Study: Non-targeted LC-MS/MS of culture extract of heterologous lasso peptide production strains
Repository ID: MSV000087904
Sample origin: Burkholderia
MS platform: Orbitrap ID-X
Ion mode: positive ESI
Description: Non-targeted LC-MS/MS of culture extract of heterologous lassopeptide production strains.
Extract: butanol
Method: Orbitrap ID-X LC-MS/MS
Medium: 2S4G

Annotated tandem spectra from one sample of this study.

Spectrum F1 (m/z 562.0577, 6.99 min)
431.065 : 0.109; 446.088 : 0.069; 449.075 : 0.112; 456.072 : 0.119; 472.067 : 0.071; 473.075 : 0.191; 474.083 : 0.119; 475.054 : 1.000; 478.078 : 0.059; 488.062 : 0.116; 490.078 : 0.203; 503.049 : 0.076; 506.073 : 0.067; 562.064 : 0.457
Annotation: No confident match or formula.

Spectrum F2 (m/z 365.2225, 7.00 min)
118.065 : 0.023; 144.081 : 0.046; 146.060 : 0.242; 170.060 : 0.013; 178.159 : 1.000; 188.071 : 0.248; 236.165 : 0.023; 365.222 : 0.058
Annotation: Ion formula C23H29N2O2+; adduct and structure open.
Peak assignments: m/z 365.222 precursor | m/z 188.071 C11H10NO2+ | m/z 178.159 C12H20N+ | m/z 146.060 C9H8NO+ | m/z 144.081 C10H10N+

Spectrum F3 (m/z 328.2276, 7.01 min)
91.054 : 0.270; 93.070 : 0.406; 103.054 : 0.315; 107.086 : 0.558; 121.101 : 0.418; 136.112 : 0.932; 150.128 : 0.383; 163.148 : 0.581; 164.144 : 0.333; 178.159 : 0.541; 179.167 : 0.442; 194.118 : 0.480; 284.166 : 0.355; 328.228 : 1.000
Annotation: Ion C21H30NO2+, likely [M+H]+ of C21H29NO2; structure open. Likely class: Carboxylic acids and derivatives.
Peak assignments: m/z 328.228 precursor | m/z 194.118 C11H16NO2+ | m/z 178.159 C12H20N+ | m/z 164.144 C11H18N+ | m/z 163.148 C12H19+ | m/z 150.128 C10H16N+ | m/z 136.112 C9H14N+ | m/z 121.101 C9H13+ | m/z 107.086 C8H11+ | m/z 103.054 C8H7+ | m/z 93.070 C7H9+ | m/z 91.054 C7H7+

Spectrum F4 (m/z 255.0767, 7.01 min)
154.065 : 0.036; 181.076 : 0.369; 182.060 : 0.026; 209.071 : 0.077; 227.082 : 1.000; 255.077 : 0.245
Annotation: Ion formula C14H11N2O3+; adduct and structure open.
Peak assignments: m/z 255.077 precursor | m/z 227.082 C13H11N2O2+ (CO lost) | m/z 209.071 C13H9N2O+ (CH2O2 lost) | m/z 181.076 C12H9N2+ (C2H2O3 lost)

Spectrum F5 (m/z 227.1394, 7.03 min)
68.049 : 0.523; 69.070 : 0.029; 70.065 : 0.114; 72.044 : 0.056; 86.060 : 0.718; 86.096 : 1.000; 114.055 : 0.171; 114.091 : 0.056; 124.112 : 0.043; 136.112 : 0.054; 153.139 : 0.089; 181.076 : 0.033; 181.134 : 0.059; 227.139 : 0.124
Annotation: [M+H]+ of C11H18N2O3. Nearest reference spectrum cyclo(L-Leu-L-4-Hyp), CC(C)CC1NC(=O)C2CC(O)CN2C1=O; the fit is partial, so an isomer is as likely.
Peak assignments: m/z 227.139 precursor | m/z 181.134 C10H17N2O+ (CH2O2 lost) | m/z 153.139 C9H17N2+ (C2H2O3 lost) | m/z 136.112 C9H14N+ (C2H5NO3 lost) | m/z 124.112 C8H14N+ | m/z 114.091 C6H12NO+ | m/z 114.055 C5H8NO2+ | m/z 86.096 C5H12N+ | m/z 86.060 C4H8NO+ | m/z 72.044 C3H6NO+ | m/z 70.065 C4H8N+ | m/z 69.070 C5H9+ | m/z 68.049 C4H6N+

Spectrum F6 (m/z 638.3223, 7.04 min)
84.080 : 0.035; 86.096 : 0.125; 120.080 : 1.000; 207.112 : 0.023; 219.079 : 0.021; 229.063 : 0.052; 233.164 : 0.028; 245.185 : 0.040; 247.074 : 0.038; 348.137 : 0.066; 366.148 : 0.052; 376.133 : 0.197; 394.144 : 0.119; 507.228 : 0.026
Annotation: Ion C30H48N5O8S+, likely [M+H]+ of C30H47N5O8S; structure open. Likely class: Polypeptides.
Peak assignments: m/z 394.144 C18H24N3O5S+ | m/z 376.133 C18H22N3O4S+ | m/z 366.148 C17H24N3O4S+ | m/z 120.080 C8H10N+ | m/z 86.096 C5H12N+

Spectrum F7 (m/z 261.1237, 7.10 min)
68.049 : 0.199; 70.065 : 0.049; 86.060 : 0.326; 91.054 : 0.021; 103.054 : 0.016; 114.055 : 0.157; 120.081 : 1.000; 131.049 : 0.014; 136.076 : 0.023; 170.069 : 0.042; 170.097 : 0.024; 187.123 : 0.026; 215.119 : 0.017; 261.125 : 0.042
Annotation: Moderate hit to cyclo(Phe-4-Hyp), O=C1NC(Cc2ccccc2)C(=O)N2CC(O)CC12; C14H16N2O3 as [M+H]+. The formula is firmer than the structure.
Peak assignments: m/z 261.125 precursor | m/z 215.119 C13H15N2O+ (CH2O2 lost) | m/z 187.123 C12H15N2+ (C2H2O3 lost) | m/z 131.049 C9H7O+ | m/z 120.081 C8H10N+ | m/z 114.055 C5H8NO2+ | m/z 103.054 C8H7+ | m/z 91.054 C7H7+ | m/z 86.060 C4H8NO+ | m/z 70.065 C4H8N+ | m/z 68.049 C4H6N+

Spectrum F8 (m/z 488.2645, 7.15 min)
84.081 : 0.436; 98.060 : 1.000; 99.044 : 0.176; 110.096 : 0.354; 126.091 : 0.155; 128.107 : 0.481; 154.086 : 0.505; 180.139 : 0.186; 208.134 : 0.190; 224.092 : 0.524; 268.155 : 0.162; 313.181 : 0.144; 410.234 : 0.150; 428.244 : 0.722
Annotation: Ion formula C27H38NO7+; adduct and structure open.
Peak assignments: m/z 428.244 C25H34NO5+ (C2H4O2 lost) | m/z 410.234 C25H32NO4+ (C2H6O3 lost) | m/z 313.181 C20H25O3+ | m/z 268.155 C14H22NO4+ | m/z 224.092 C11H14NO4+ | m/z 208.134 C12H18NO2+ | m/z 180.139 C11H18NO+ | m/z 154.086 C8H12NO2+ | m/z 128.107 C7H14NO+ | m/z 126.091 C7H12NO+ | m/z 110.096 C7H12N+ | m/z 99.044 C5H7O2+ | m/z 98.060 C5H8NO+ | m/z 84.081 C5H10N+

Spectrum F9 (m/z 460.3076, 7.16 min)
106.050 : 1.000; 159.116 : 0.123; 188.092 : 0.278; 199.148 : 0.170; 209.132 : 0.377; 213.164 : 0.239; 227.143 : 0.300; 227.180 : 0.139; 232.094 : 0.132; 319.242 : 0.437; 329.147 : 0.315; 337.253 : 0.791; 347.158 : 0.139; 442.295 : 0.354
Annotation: Level 2: Ser-CA | C27H45NO7 | [M+H-2H2O]+ | CC(CCC(=O)NC(CO)C(=O)O)C1CCC2C3C(O)CC4CC(O)CCC4(C)C3CC(O)C12C. Belongs to Steroids and steroid derivatives.
Peak assignments: m/z 442.295 C27H40NO4+ (H2O lost) | m/z 337.253 C24H33O+ | m/z 319.242 C24H31+ | m/z 227.180 C17H23+ | m/z 227.143 C16H19O+ | m/z 213.164 C16H21+ | m/z 209.132 C16H17+ | m/z 199.148 C15H19+ | m/z 188.092 C8H14NO4+ | m/z 159.116 C12H15+ | m/z 106.050 C3H8NO3+

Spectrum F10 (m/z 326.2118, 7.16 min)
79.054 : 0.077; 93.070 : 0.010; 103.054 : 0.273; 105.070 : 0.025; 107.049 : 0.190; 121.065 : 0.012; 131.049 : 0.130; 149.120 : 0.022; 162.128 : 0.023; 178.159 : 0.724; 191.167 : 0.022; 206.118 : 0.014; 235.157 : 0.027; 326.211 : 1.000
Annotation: Ion formula C21H28NO2+; adduct and structure open. Likely class: Phenylpropanoic acids.
Peak assignments: m/z 326.211 precursor | m/z 178.159 C12H20N+ | m/z 131.049 C9H7O+ | m/z 107.049 C7H7O+ | m/z 103.054 C8H7+ | m/z 79.054 C6H7+

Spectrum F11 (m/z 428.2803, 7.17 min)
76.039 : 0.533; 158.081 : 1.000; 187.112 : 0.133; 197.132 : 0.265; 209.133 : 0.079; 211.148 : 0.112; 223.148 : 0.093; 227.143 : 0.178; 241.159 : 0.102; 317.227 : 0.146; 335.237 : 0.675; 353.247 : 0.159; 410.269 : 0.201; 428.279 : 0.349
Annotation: Ion formula C26H38NO4+; adduct and structure open.
Peak assignments: m/z 428.279 precursor | m/z 410.269 C26H36NO3+ (H2O lost) | m/z 353.247 C24H33O2+ (C2H5NO2 lost) | m/z 335.237 C24H31O+ (C2H7NO3 lost) | m/z 317.227 C24H29+ | m/z 241.159 C17H21O+ | m/z 227.143 C16H19O+ | m/z 223.148 C17H19+ | m/z 211.148 C16H19+ | m/z 209.133 C16H17+ | m/z 197.132 C15H17+ | m/z 187.112 C13H15O+ | m/z 158.081 C7H12NO3+ | m/z 76.039 C2H6NO2+

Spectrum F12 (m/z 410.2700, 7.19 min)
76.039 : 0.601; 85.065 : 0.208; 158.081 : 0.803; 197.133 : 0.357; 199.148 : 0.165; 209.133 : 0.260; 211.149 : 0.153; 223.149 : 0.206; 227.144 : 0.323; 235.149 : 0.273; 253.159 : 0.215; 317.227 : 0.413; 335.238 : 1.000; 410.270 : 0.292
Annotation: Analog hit: Glycoursodeoxycholic acid | CC(CCC(=O)NCC(=O)O)C1CCC2C3C(O)CC4CC(O)CCC4(C)C3CCC12C | [M+H-2H2O]+ | delta -4.0313 | -H4. 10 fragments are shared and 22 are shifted. Ion formula C26H36NO3+. The link is tentative. Possibly an in-source product of F11.
Peak assignments: m/z 410.270 precursor | m/z 335.238 C24H31O+ (C2H5NO2 lost) | m/z 317.227 C24H29+ (C2H7NO3 lost) | m/z 235.149 C18H19+ | m/z 223.149 C17H19+ | m/z 211.149 C16H19+ | m/z 209.133 C16H17+ | m/z 199.148 C15H19+ | m/z 197.133 C15H17+ | m/z 158.081 C7H12NO3+ | m/z 85.065 C5H9O+ | m/z 76.039 C2H6NO2+

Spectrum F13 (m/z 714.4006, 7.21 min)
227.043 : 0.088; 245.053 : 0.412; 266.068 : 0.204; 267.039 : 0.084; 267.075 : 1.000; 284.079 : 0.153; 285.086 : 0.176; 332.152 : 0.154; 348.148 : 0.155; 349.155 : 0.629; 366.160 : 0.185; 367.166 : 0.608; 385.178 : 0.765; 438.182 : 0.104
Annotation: No annotation.

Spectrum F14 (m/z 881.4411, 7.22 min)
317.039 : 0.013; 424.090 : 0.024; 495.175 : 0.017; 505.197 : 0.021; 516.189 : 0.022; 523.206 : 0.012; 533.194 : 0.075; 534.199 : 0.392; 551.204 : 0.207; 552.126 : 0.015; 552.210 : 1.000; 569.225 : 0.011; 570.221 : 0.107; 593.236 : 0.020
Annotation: Unassigned.

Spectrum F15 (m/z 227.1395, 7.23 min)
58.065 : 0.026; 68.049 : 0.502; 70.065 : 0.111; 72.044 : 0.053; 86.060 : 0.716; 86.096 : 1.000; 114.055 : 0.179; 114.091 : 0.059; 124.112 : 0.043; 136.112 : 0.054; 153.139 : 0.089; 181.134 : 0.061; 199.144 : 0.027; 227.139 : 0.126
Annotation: Neutral formula C11H18N2O3 ([M+H]+); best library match cyclo(L-Leu-L-4-Hyp), SMILES CC(C)CC1NC(=O)C2CC(O)CN2C1=O. No standard was run, so an isomer is possible.
Peak assignments: m/z 227.139 precursor | m/z 199.144 C10H19N2O2+ (CO lost) | m/z 181.134 C10H17N2O+ (CH2O2 lost) | m/z 153.139 C9H17N2+ (C2H2O3 lost) | m/z 136.112 C9H14N+ (C2H5NO3 lost) | m/z 124.112 C8H14N+ | m/z 114.091 C6H12NO+ | m/z 114.055 C5H8NO2+ | m/z 86.096 C5H12N+ | m/z 86.060 C4H8NO+ | m/z 72.044 C3H6NO+ | m/z 70.065 C4H8N+ | m/z 68.049 C4H6N+ | m/z 58.065 C3H8N+

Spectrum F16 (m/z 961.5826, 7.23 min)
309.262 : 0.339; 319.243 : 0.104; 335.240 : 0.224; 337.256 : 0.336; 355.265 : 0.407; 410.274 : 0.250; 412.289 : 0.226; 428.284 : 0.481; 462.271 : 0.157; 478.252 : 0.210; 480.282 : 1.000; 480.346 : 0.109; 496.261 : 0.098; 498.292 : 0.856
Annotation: Unknown.

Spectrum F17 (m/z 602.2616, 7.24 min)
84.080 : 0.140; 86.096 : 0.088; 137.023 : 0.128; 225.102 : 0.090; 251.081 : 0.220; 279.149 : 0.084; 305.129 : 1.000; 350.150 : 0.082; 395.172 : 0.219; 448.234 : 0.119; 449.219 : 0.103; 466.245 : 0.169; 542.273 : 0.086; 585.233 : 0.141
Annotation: Ion C32H36N5O7+, likely [M+H]+ of C32H35N5O7; structure open.
Peak assignments: m/z 585.233 C32H33N4O7+ (NH3 lost) | m/z 466.245 C25H32N5O4+ | m/z 449.219 C25H29N4O4+ | m/z 395.172 C21H23N4O4+ | m/z 350.150 C20H20N3O3+ | m/z 305.129 C19H17N2O2+ | m/z 279.149 C18H19N2O+ | m/z 251.081 C15H11N2O2+ | m/z 225.102 C14H13N2O+ | m/z 137.023 C7H5O3+ | m/z 86.096 C5H12N+ | m/z 84.080 C5H10N+

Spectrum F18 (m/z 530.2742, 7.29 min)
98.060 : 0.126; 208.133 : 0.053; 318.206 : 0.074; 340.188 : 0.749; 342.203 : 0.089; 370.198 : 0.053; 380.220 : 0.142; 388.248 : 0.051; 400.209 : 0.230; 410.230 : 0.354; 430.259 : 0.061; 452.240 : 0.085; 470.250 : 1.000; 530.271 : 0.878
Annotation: [M+Na]+ of C27H41NO8; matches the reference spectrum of CC(=O)OC(C)C=CC(=O)NC1CC(C)C(CC=C(C)C=CC2OC(C)(O)CC3(CO3)C2O)OC1C. (Lipids and lipid-like molecules > Fatty Acyls).
Peak assignments: m/z 530.271 precursor | m/z 470.250 C25H37NNaO6+ (C2H4O2 lost) | m/z 452.240 C25H35NNaO5+ (C2H6O3 lost) | m/z 430.259 C25H36NO5+ | m/z 410.230 C23H33NNaO4+ | m/z 400.209 C21H31NNaO5+ | m/z 380.220 C22H31NNaO3+ | m/z 370.198 C20H29NNaO4+ | m/z 342.203 C19H29NNaO3+ | m/z 340.188 C19H27NNaO3+ | m/z 318.206 C19H28NO3+ | m/z 208.133 C12H18NO2+ | m/z 98.060 C5H8NO+

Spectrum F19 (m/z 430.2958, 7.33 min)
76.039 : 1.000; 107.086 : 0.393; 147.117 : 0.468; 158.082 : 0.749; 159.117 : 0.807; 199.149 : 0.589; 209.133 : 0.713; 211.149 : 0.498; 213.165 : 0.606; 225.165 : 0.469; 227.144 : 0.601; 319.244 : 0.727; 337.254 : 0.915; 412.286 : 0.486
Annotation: Ion formula C26H40NO4+; adduct and structure open. Likely class: Steroids and steroid derivatives.
Peak assignments: m/z 412.286 C26H38NO3+ (H2O lost) | m/z 337.254 C24H33O+ (C2H7NO3 lost) | m/z 225.165 C17H21+ | m/z 213.165 C16H21+ | m/z 211.149 C16H19+ | m/z 209.133 C16H17+ | m/z 199.149 C15H19+ | m/z 159.117 C12H15+ | m/z 158.082 C7H12NO3+ | m/z 147.117 C11H15+ | m/z 107.086 C8H11+ | m/z 76.039 C2H6NO2+

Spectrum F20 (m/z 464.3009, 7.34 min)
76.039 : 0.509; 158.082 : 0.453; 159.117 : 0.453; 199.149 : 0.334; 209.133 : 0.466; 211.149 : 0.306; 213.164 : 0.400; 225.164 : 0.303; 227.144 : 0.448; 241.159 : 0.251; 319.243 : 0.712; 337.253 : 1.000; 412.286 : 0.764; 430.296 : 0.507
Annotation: Ion formula C26H42NO6+; adduct and structure open. Likely class: Steroids and steroid derivatives.
Peak assignments: m/z 337.253 C24H33O+ | m/z 319.243 C24H31+ | m/z 241.159 C17H21O+ | m/z 227.144 C16H19O+ | m/z 225.164 C17H21+ | m/z 213.164 C16H21+ | m/z 211.149 C16H19+ | m/z 209.133 C16H17+ | m/z 199.149 C15H19+ | m/z 159.117 C12H15+ | m/z 158.082 C7H12NO3+ | m/z 76.039 C2H6NO2+

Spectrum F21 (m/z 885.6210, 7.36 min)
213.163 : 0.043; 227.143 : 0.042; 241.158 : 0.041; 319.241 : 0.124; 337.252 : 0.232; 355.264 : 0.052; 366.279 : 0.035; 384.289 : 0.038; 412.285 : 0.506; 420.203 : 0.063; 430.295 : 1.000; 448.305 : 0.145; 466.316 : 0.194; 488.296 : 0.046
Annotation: Unassigned.

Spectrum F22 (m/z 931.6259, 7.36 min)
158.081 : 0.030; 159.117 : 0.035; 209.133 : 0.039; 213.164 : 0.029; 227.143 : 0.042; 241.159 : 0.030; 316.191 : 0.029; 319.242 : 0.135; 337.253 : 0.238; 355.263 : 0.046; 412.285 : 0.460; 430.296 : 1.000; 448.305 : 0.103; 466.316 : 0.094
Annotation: Ion formula C52H87N2O12+; adduct and structure open.
Ranked candidates for C26H43NO6 [2M+H]+: glycocholic acid, CC(CCC(=O)NCC(=O)O)C1CCC2C3C(O)CC4CC(O)CCC4(C)C3CC(O)C12C 30% | CC(CCC(=O)NCC(=O)O)C1CCC2C3(O)CCC4CC(O)CCC4(C)C3CC(O)C12C 8% | glycohyocholic acid, CC(CCC(=O)NCC(=O)O)C1CCC2C3C(O)C(O)C4CC(O)CCC4(C)C3CCC12C 5% | none of these 57%
Peak assignments: m/z 466.316 C26H44NO6+ | m/z 448.305 C26H42NO5+ | m/z 430.296 C26H40NO4+ | m/z 412.285 C26H38NO3+ | m/z 355.263 C24H35O2+ | m/z 337.253 C24H33O+ | m/z 319.242 C24H31+ | m/z 227.143 C16H19O+

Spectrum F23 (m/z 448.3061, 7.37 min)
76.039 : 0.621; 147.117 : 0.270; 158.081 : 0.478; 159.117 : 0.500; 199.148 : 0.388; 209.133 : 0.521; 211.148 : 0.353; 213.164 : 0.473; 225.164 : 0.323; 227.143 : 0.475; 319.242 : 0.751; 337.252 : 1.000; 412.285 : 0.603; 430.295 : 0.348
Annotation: Ion formula C26H42NO5+; adduct and structure open. Likely class: Steroids and steroid derivatives.
Peak assignments: m/z 430.295 C26H40NO4+ (H2O lost) | m/z 412.285 C26H38NO3+ (2 H2O lost) | m/z 337.252 C24H33O+ | m/z 319.242 C24H31+ | m/z 227.143 C16H19O+ | m/z 225.164 C17H21+ | m/z 213.164 C16H21+ | m/z 211.148 C16H19+ | m/z 209.133 C16H17+ | m/z 199.148 C15H19+ | m/z 159.117 C12H15+ | m/z 158.081 C7H12NO3+ | m/z 147.117 C11H15+ | m/z 76.039 C2H6NO2+

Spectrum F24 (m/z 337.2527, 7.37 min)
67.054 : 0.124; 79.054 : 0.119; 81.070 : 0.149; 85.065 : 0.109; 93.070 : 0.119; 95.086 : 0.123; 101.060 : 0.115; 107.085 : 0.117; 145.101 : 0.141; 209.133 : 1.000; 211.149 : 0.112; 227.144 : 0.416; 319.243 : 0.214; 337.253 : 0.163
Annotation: Ion formula C24H33O+; adduct and structure open. Possibly formed in the source.
Peak assignments: m/z 337.253 precursor | m/z 319.243 C24H31+ (H2O lost) | m/z 227.144 C16H19O+ | m/z 211.149 C16H19+ | m/z 209.133 C16H17+ | m/z 145.101 C11H13+ | m/z 107.085 C8H11+ | m/z 95.086 C7H11+ | m/z 93.070 C7H9+ | m/z 85.065 C5H9O+ | m/z 81.070 C6H9+ | m/z 79.054 C6H7+ | m/z 67.054 C5H7+

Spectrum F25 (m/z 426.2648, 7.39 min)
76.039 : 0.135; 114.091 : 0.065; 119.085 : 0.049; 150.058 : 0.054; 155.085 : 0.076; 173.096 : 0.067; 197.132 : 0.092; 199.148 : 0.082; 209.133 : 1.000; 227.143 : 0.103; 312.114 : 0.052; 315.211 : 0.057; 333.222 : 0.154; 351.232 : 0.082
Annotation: Ion formula C26H36NO4+; adduct and structure open. Likely class: Steroids and steroid derivatives.
Peak assignments: m/z 351.232 C24H31O2+ (C2H5NO2 lost) | m/z 333.222 C24H29O+ (C2H7NO3 lost) | m/z 315.211 C24H27+ | m/z 227.143 C16H19O+ | m/z 209.133 C16H17+ | m/z 199.148 C15H19+ | m/z 197.132 C15H17+ | m/z 173.096 C12H13O+ | m/z 155.085 C12H11+ | m/z 119.085 C9H11+ | m/z 114.091 C6H12NO+ | m/z 76.039 C2H6NO2+

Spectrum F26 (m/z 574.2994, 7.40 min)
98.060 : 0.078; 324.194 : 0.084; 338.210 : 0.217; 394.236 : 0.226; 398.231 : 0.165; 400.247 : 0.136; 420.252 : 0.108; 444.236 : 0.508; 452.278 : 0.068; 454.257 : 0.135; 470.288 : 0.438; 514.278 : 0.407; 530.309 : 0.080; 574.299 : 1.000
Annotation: Ion C29H45NNaO9+, likely [M+Na]+ of C29H45NO9; structure open.
Peak assignments: m/z 574.299 precursor | m/z 530.309 C28H45NNaO7+ (CO2 lost) | m/z 514.278 C27H41NNaO7+ (C2H4O2 lost) | m/z 470.288 C26H41NNaO5+ | m/z 444.236 C23H35NNaO6+ | m/z 398.231 C22H33NNaO4+ | m/z 394.236 C23H33NNaO3+ | m/z 338.210 C20H29NNaO2+ | m/z 324.194 C19H27NNaO2+ | m/z 98.060 C5H8NO+

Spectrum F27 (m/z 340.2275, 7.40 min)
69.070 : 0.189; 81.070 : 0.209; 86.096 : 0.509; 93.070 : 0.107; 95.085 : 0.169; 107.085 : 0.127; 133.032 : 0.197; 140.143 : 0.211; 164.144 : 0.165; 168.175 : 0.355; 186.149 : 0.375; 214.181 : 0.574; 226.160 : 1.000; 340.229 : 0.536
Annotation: Ion formula C22H30NO2+; adduct and structure open.
Peak assignments: m/z 340.229 precursor | m/z 226.160 C16H20N+ | m/z 214.181 C12H24NO2+ | m/z 186.149 C10H20NO2+ | m/z 168.175 C11H22N+ | m/z 164.144 C11H18N+ | m/z 140.143 C9H18N+ | m/z 107.085 C8H11+ | m/z 95.085 C7H11+ | m/z 93.070 C7H9+ | m/z 86.096 C5H12N+ | m/z 81.070 C6H9+ | m/z 69.070 C5H9+

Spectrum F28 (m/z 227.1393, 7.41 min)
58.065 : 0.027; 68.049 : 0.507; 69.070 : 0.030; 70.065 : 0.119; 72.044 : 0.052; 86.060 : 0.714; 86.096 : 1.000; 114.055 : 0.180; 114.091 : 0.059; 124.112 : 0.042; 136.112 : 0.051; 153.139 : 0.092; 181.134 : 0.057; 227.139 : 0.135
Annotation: Formula C11H18N2O3, ion [M+H]+. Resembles cyclo(L-Leu-L-4-Hyp) (CC(C)CC1NC(=O)C2CC(O)CN2C1=O) but not peak for peak; possibly an isomer.
Peak assignments: m/z 227.139 precursor | m/z 181.134 C10H17N2O+ (CH2O2 lost) | m/z 153.139 C9H17N2+ (C2H2O3 lost) | m/z 136.112 C9H14N+ (C2H5NO3 lost) | m/z 124.112 C8H14N+ | m/z 114.091 C6H12NO+ | m/z 114.055 C5H8NO2+ | m/z 86.096 C5H12N+ | m/z 86.060 C4H8NO+ | m/z 72.044 C3H6NO+ | m/z 70.065 C4H8N+ | m/z 69.070 C5H9+ | m/z 68.049 C4H6N+ | m/z 58.065 C3H8N+

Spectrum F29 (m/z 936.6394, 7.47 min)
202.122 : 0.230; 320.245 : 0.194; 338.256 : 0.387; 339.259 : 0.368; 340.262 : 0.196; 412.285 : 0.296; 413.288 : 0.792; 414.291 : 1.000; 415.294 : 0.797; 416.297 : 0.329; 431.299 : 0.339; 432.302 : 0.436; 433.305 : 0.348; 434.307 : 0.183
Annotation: No confident match or formula.

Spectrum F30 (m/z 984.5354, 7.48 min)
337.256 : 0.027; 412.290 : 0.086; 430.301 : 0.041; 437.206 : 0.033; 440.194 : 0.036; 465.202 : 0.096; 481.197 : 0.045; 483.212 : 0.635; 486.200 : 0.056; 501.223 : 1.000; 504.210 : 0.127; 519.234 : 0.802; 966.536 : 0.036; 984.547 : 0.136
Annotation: No confident match or formula.
